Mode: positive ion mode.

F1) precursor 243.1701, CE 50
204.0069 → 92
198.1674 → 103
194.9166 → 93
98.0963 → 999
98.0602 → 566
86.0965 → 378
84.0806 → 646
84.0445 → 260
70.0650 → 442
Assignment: The ion is C12H23N2O3+. RT = 16.5 min.
Annotated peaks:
70.0650: C4H8N+
84.0445: C4H6NO+
84.0806: C5H10N+
86.0965: C5H12N+
98.0602: C5H8NO+
98.0963: C6H12N+

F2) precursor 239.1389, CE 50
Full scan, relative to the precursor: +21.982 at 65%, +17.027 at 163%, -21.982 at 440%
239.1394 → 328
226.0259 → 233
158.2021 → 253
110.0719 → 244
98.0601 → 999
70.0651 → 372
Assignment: The ion is C12H19N2O3+. RT = 16.5 min.
Annotated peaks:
70.0651: C4H8N+
98.0601: C5H8NO+
239.1394: C12H19N2O3+ (precursor)

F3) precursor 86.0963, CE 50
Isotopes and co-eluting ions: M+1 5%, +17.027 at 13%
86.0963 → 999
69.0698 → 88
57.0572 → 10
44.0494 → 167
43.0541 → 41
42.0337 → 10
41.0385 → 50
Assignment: The ion is C5H12N+. Possibly formed in the source. RT = 16.5 min.
Annotated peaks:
41.0385: C3H5+ (loss of C2H7N)
42.0337: C2H4N+ (loss of C3H8)
43.0541: C3H7+ (loss of C2H5N)
44.0494: C2H6N+ (loss of C3H6)
69.0698: C5H9+ (loss of NH3)
86.0963: C5H12N+ (precursor)

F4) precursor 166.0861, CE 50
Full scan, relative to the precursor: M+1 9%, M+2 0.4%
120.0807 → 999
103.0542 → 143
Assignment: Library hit: Phenylalanine; C9H11NO2; [M+H]+; C(=O)(O)C(N)Cc1ccccc1. RT = 16.5 min.
Annotated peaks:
103.0542: C8H7+ (loss of CH5NO2)
120.0807: C8H10N+ (loss of CH2O2)

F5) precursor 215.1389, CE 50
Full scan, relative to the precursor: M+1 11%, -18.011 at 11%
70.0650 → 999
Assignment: C10H19N2O3+; most likely C10H18N2O3 as [M+H]+. No structure assigned. RT = 16.5 min.
Structure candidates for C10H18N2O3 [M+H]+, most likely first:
41% H-Pro-Val-OH, CC(C)C(NC(=O)C1CCCN1)C(=O)O
59% not listed
Annotated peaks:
70.0650: C4H8N+

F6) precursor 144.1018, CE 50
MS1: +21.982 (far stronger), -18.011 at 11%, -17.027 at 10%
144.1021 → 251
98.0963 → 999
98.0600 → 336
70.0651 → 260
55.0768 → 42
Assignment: The ion is C7H14NO2+. RT = 16.5 min.
Annotated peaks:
70.0651: C4H8N+ (loss of C3H6O2)
98.0600: C5H8NO+ (loss of C2H6O)
98.0963: C6H12N+ (loss of CH2O2)
144.1021: C7H14NO2+ (precursor)

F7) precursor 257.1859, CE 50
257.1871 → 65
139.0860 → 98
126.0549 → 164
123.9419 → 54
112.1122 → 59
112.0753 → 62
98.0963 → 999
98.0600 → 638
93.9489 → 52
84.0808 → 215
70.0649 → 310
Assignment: The ion is C13H25N2O3+. RT = 16.5 min.
Annotated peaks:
70.0649: C4H8N+
84.0808: C5H10N+
98.0600: C5H8NO+
98.0963: C6H12N+
112.0753: C6H10NO+
112.1122: C7H14N+
126.0549: C6H8NO2+
139.0860: C7H11N2O+
257.1871: C13H25N2O3+ (precursor)

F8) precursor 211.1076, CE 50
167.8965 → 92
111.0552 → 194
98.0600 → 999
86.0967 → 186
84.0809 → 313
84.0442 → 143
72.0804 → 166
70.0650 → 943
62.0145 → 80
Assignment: The ion is C10H15N2O3+. RT = 16.5 min.
Structure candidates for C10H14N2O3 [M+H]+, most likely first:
10% Cyclic-Pro-hyp, O=C1C2CC(O)CN2C(=O)C2CCCN12
90% not listed
Annotated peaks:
70.0650: C4H8N+
72.0804: C4H10N+
84.0442: C4H6NO+
84.0809: C5H10N+
86.0967: C5H12N+
98.0600: C5H8NO+
111.0552: C5H7N2O+

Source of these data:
Source: Escherichia coli
MS platform: Thermo Orbitrap Exploris 240
Material: culture supernatant
Time: 2 h
Strain: clinical isolate
Dose: 4x MIC
Data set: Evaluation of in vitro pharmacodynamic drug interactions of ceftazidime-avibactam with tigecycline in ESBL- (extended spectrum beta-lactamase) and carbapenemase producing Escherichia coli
